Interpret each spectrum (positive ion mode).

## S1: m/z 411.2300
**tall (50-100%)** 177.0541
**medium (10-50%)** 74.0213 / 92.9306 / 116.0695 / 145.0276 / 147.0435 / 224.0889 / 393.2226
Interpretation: No confident match or formula. Elutes at 3.6 min.

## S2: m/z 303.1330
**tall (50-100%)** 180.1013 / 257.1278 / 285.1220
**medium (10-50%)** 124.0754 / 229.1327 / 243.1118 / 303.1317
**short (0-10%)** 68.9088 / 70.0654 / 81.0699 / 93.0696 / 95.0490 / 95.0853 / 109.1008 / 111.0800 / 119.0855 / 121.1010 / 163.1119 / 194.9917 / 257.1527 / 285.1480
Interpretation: C16H19N2O4+; most likely C16H18N2O4 as [M+H]+. No structure assigned. Elutes at 3.6 min.
Candidates for C16H18N2O4 [M+H]+, with the chance of each: 17% C=CC1=C(C)C(=CC2=C(C)C(CCC(=O)O)C(=O)N2)NC1=O; 83% something else
Annotated peaks: 303.1317 C16H19N2O4+ (precursor); 285.1220 C16H17N2O3+ (loss of H2O); 257.1278 C15H17N2O2+ (loss of CH2O2); 243.1118 C14H15N2O2+ (loss of C2H4O2); 229.1327 C14H17N2O+ (loss of C2H2O3); 180.1013 C10H14NO2+ (loss of C6H5NO2); 124.0754 C7H10NO+ (loss of C9H9NO3); 121.1010 C9H13+ (loss of C7H6N2O4); 119.0855 C9H11+ (loss of C7H8N2O4); 111.0800 C7H11O+ (loss of C9H8N2O3); 109.1008 C8H13+ (loss of C8H6N2O4); 95.0853 C7H11+; 93.0696 C7H9+; 81.0699 C6H9+; 70.0654 C4H8N+

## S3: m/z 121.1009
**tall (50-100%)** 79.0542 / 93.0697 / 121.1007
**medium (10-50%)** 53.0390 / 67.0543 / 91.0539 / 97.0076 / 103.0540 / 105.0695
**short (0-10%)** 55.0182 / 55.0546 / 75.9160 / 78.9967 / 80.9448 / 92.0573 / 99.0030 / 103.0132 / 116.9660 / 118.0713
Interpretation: The ion is C9H13+. Elutes at 3.6 min.
Annotated peaks: 121.1007 C9H13+ (precursor); 105.0695 C8H9+ (loss of CH4); 93.0697 C7H9+ (loss of C2H4); 91.0539 C7H7+ (loss of C2H6); 79.0542 C6H7+ (loss of C3H6); 67.0543 C5H7+ (loss of C4H6); 55.0546 C4H7+ (loss of C5H6); 53.0390 C4H5+ (loss of C5H8)

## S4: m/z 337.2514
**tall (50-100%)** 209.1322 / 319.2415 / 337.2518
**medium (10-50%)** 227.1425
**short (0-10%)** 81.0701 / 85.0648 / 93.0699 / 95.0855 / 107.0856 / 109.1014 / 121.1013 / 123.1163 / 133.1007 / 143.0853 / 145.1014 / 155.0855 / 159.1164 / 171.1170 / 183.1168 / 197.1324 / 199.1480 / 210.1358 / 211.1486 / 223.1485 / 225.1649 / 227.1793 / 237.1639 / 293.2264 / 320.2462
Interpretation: Best ion formula, uncertain: C24H33O+. Elutes at 3.6 min.
Annotated peaks: 337.2518 C24H33O+ (precursor); 319.2415 C24H31+ (loss of H2O); 293.2264 C22H29+ (loss of C2H4O); 227.1425 C16H19O+ (loss of C8H14); 223.1485 C17H19+ (loss of C7H14O); 211.1486 C16H19+ (loss of C8H14O); 209.1322 C16H17+ (loss of C8H16O); 183.1168 C14H15+ (loss of C10H18O); 95.0855 C7H11+; 85.0648 C5H9O+; 81.0701 C6H9+

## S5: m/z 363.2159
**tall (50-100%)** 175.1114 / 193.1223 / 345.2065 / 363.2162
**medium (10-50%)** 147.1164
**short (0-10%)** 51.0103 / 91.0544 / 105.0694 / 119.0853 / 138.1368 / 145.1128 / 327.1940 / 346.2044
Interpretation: The ion is C21H31O5+. Elutes at 3.7 min.
Candidates for C21H30O5 [M+H]+, with the chance of each: 12% Poststerone, CC(=O)C1CCC2(O)C3=CC(=O)C4CC(O)C(O)CC4(C)C3CCC12C; 11% Chaetopenoid D, CCC(C=CC=CC(=O)OC1C=CC2=CC(O)C(O)CC2(C)C1C)CO; 77% something else
Annotated peaks: 363.2162 C21H31O5+ (precursor); 345.2065 C21H29O4+ (loss of H2O); 327.1940 C21H27O3+ (loss of 2 H2O); 193.1223 C12H17O2+ (loss of C9H14O3); 175.1114 C12H15O+ (loss of C9H16O4); 147.1164 C11H15+; 119.0853 C9H11+; 105.0694 C8H9+; 91.0544 C7H7+

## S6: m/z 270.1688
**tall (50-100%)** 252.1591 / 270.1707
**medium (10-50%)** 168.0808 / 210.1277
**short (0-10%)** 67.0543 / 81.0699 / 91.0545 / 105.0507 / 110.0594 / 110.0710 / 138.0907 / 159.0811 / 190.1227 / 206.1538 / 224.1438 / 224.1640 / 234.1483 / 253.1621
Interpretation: Best ion formula, uncertain: C14H24NO4+. Elutes at 3.7 min.
Candidates for C14H23NO4 [M+H]+, with the chance of each: 40% O=C(O)CCCCCCCC(=O)C=CC=NCCO; 60% something else
Annotated peaks: 270.1707 C14H24NO4+ (precursor); 252.1591 C14H22NO3+ (loss of H2O); 234.1483 C14H20NO2+ (loss of 2 H2O); 224.1640 C13H22NO2+ (loss of CH2O2); 168.0808 C12H10N+ (loss of C2H14O4); 67.0543 C5H7+

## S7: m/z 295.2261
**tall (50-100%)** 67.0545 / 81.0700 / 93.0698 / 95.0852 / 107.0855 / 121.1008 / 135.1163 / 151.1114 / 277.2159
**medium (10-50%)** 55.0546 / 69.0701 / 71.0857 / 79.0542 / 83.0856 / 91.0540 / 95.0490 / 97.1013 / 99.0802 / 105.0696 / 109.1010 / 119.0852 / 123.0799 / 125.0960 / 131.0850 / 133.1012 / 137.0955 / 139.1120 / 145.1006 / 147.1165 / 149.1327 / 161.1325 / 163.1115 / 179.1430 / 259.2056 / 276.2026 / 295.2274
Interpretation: The ion is C18H31O3+. Elutes at 3.7 min.
Annotated peaks: 295.2274 C18H31O3+ (precursor); 277.2159 C18H29O2+ (loss of H2O); 259.2056 C18H27O+ (loss of 2 H2O); 179.1430 C12H19O+ (loss of C6H12O2); 163.1115 C11H15O+ (loss of C7H16O2); 161.1325 C12H17+ (loss of C6H14O3); 151.1114 C10H15O+ (loss of C8H16O2); 149.1327 C11H17+ (loss of C7H14O3); 147.1165 C11H15+ (loss of C7H16O3); 145.1006 C11H13+ (loss of C7H18O3); 139.1120 C9H15O+ (loss of C9H16O2); 137.0955 C9H13O+ (loss of C9H18O2); 135.1163 C10H15+ (loss of C8H16O3); 133.1012 C10H13+ (loss of C8H18O3); 131.0850 C10H11+ (loss of C8H20O3); 125.0960 C8H13O+ (loss of C10H18O2); 123.0799 C8H11O+ (loss of C10H20O2); 121.1008 C9H13+ (loss of C9H18O3); 119.0852 C9H11+ (loss of C9H20O3); 109.1010 C8H13+ (loss of C10H18O3); 107.0855 C8H11+ (loss of C10H20O3); 105.0696 C8H9+ (loss of C10H22O3); 99.0802 C6H11O+ (loss of C12H20O2); 97.1013 C7H13+ (loss of C11H18O3); 95.0852 C7H11+; 95.0490 C6H7O+; 93.0698 C7H9+; 91.0540 C7H7+; 83.0856 C6H11+; 81.0700 C6H9+; 79.0542 C6H7+; 71.0857 C5H11+; 69.0701 C5H9+; 67.0545 C5H7+; 55.0546 C4H7+

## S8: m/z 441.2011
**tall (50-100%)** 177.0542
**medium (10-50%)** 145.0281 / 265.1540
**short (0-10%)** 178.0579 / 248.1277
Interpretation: C24H28N2O6, [M+H]+: Diferuloyl putrescine or an isomer (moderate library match). COc1cc(C=CC(=O)NCCCCNC(=O)C=Cc2ccc(O)c(OC)c2)ccc1O. Elutes at 3.7 min.
Annotated peaks: 265.1540 C14H21N2O3+ (loss of C10H8O3); 248.1277 C14H18NO3+ (loss of C10H11NO3); 177.0542 C10H9O3+; 145.0281 C9H5O2+

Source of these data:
Source: Mus musculus
MS platform: Q Exactive
Study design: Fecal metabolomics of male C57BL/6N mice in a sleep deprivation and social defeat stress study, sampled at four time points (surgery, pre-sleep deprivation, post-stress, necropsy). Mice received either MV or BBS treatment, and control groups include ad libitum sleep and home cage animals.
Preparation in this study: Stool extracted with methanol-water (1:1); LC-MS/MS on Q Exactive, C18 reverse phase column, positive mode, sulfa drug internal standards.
Run details: strain: C57BL/6N; treatment: BBS (control); material: stool; method: C18 reverse phase, positive mode, Q Exactive; time: necropsy; sleep: ad libitum; extract: methanol-water (1:1); latitude and longitude as deposited: 42.06 N, 87.67 W
Title: ONR Primary - Stool
